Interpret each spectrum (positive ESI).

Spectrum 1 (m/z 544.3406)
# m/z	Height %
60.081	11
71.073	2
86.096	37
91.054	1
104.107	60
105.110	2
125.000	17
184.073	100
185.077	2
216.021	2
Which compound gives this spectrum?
Peaks explained: 184.073 C5H15NO4P+, 104.107 C5H14NO+, 86.096 C5H12N+. Fragments are those of a lysophosphatidylcholine. Mass fits LPC 20:4, C28H50NO7P, as [M+H]+. Retention time: 177 s.

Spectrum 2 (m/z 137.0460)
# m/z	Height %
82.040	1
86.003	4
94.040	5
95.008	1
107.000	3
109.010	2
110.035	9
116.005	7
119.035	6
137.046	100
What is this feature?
Main product ions: 119.035 C5H3N4+, 110.035 C4H4N3O+, 94.040 C4H4N3+, 82.040 C3H4N3+. Ion C5H5N4O+, likely [M+H]+ of C5H4N4O; structure open. Retention time: 237 s.
Chance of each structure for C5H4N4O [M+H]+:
  Hypoxanthine, Oc1ncnc2nc[nH]c12 43%
  Allopurinol, Oc1ncnc2n[nH]cc12 7%
  other 50%

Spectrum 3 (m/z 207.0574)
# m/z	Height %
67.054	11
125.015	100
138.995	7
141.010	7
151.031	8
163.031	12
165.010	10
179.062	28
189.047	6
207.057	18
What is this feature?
Main product ions: 179.062 C11H12Cl+, 125.015 C7H6Cl+. The ion is C12H12ClO+. Possibly formed in the source. Retention time: 284 s.

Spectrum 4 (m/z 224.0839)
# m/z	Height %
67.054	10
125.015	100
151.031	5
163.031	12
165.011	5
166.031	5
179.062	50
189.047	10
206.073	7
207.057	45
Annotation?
Assigned ions: 207.057 C12H12ClO+, 179.062 C11H12Cl+, 163.031 C10H8Cl+, 125.015 C7H6Cl+. The ion is C12H15ClNO+. Class: Benzene and substituted derivatives. Retention time: 304 s.

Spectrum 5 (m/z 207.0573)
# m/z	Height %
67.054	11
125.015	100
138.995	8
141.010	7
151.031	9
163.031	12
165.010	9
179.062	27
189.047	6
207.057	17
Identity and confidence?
Fragments: 179.062 C11H12Cl+, 165.010 C9H6ClO+, 163.031 C10H8Cl+, 151.031 C9H8Cl+, 125.015 C7H6Cl+, 67.054 C5H7+. The ion is C12H12ClO+. Possibly formed in the source. Retention time: 306 s.

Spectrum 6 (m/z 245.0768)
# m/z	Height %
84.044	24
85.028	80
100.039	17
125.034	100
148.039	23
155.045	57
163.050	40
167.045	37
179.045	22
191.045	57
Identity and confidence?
Main product ions: 155.045 C6H7N2O3+, 125.034 C5H5N2O2+, 85.028 C4H5O2+. C9H12N2O6, [M+H]+: Pseudouridine or an isomer (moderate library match). O=c1[nH]cc(C2OC(CO)C(O)C2O)c(=O)[nH]1. (Nucleosides, nucleotides, and analogues > Nucleoside and nucleotide analogues). Retention time: 310 s.

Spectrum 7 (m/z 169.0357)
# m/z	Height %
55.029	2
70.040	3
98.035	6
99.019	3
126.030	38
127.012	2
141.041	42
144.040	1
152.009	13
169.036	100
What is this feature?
Main product ions: 141.041 C4H5N4O2+, 126.030 C4H4N3O2+, 99.019 C3H3N2O2+, 98.035 C3H4N3O+. Level 2: Uric acid | C5H4N4O3 | [M+H]+ | O=c1[nH]c(=O)c2[nH]c(=O)[nH]c2[nH]1. (Organoheterocyclic compounds > Imidazopyrimidines). Retention time: 315 s.

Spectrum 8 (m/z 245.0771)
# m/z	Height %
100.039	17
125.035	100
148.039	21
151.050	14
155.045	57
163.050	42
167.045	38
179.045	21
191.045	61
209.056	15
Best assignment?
Fragments: 191.045 C9H7N2O3+, 125.035 C5H5N2O2+. C9H12N2O6, seen as [M+H]+. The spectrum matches Pseudouridine, O=c1[nH]cc(C2OC(CO)C(O)C2O)c(=O)[nH]1 (MSI level 2). Retention time: 331 s.

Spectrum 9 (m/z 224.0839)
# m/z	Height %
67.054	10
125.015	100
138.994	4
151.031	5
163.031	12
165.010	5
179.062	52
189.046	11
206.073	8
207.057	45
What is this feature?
Fragments: 207.057 C12H12ClO+, 179.062 C11H12Cl+, 125.015 C7H6Cl+. Putatively Norketamine (C12H14ClNO, [M+H]+): C1CCC(=O)C(N)(c2ccccc2Cl)C1. Retention time: 336 s.

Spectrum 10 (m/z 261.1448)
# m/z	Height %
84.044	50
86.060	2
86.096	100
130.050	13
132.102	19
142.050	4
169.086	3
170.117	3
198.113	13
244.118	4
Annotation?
Marker ions: 86.096 leucine/isoleucine immonium. Level 2: gamma-Glutamylleucine | C11H20N2O5 | [M+H]+ | CC(C)CC(NC(=O)CCC(N)C(=O)O)C(=O)O No standard was run, so an isomer is possible. Retention time: 339 s.

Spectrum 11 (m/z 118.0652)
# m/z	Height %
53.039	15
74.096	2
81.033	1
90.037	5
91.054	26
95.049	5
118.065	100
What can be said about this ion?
Assigned ions: 91.054 C7H7+, 53.039 C4H5+. The ion is C8H8N+. Retention time: 347 s.

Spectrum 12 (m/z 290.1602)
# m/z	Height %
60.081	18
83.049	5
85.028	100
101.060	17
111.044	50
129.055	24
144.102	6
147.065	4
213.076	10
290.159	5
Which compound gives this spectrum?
Peaks explained: 111.044 C6H7O2+, 85.028 C4H5O2+. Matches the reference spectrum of CAR 6:1;O2: C13H23NO6, ion [M+H]+. Belongs to acylcarnitine. Retention time: 368 s.

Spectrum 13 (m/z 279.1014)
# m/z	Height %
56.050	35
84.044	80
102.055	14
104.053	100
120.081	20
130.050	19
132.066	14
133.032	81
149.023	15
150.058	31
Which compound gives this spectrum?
Neutral formula C10H18N2O5S ([M+H]+); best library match gamma-Glutamylmethionine, SMILES CSCCC(N=C(O)CCC(N)C(=O)O)C(=O)O. Retention time: 384 s.

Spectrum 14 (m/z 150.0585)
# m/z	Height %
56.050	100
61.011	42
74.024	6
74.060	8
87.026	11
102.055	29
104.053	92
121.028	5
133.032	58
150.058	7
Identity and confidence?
Losses: H3N (ammonia) to 133.032, CH2O2 (formic acid (or H2O + CO)) to 104.053. Methionine, C5H11NO2S, [M+H]+, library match (level 2). SMILES C(CSC)C(N)C(=O)O. Retention time: 399 s.

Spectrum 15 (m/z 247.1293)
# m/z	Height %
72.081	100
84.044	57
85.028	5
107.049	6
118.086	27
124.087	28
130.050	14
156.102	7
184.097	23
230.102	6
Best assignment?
Main product ions: 184.097 C9H14NO3+, 156.102 C8H14NO2+, 130.050 C5H8NO3+, 118.086 C5H12NO2+, 84.044 C4H6NO+, 72.081 C4H10N+. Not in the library, but it fragments like gamma-Glutamylleucine (CC(C)CC(NC(=O)CCC(N)C(=O)O)C(=O)O) offset by -14.0157 = -CH2. (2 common, 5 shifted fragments) So [M+H]+ of C10H18N2O5. Most simply one CH2 fewer (demethylated form or lower homolog), position undetermined. The link is tentative. Retention time: 404 s.

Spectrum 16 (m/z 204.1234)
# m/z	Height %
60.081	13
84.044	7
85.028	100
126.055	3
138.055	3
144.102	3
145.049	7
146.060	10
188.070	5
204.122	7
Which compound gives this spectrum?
Fragments: 145.049 C6H9O4+, 144.102 C7H14NO2+, 85.028 C4H5O2+, 60.081 C3H10N+. Putatively Acetylcarnitine (C9H18NO4, [M]+): CC(=O)OC(CC(=O)O)C[N+](C)(C)C. Retention time: 405 s.

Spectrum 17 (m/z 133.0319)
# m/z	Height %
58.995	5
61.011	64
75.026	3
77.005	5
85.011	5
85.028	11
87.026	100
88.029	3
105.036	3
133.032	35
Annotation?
Peaks explained: 87.026 C4H7S+, 85.028 C4H5O2+, 85.011 C4H5S+, 77.005 C2H5OS+, 61.011 C2H5S+, 58.995 C2H3S+. Ion C5H9O2S+, likely [M+H]+ of C5H8O2S; structure open. Retention time: 425 s.
Chance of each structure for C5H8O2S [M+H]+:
  3-methylsulfanyloxolan-2-one, CSC1CCOC1=O 42%
  other 58%

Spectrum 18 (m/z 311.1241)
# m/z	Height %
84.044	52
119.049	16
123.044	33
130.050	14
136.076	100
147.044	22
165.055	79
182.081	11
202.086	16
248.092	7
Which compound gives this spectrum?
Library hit: Glutamyltyrosine; C14H18N2O6; [M+H]+; NC(CCC(=O)NC(Cc1ccc(O)cc1)C(=O)O)C(=O)O. Retention time: 428 s.

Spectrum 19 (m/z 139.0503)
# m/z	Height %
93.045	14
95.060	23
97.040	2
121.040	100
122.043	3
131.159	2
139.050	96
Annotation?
Losses: H2O (water) to 121.040, CO2 (carbon dioxide) to 95.060, CH2O2 (formic acid (or H2O + CO)) to 93.045. Neutral formula C6H6N2O2 ([M+H]+); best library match Urocanic acid, SMILES O=C(O)C=Cc1c[nH]cn1. Retention time: 439 s.

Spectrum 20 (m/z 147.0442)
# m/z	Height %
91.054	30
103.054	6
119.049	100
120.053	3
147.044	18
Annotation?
Fragments: 119.049 C8H7O+, 91.054 C7H7+. The ion is C9H7O2+. Retention time: 444 s.

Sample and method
Source: Mus musculus
Preparation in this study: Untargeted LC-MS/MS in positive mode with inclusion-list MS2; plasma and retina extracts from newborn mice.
Method: positive mode LC-MS/MS
Data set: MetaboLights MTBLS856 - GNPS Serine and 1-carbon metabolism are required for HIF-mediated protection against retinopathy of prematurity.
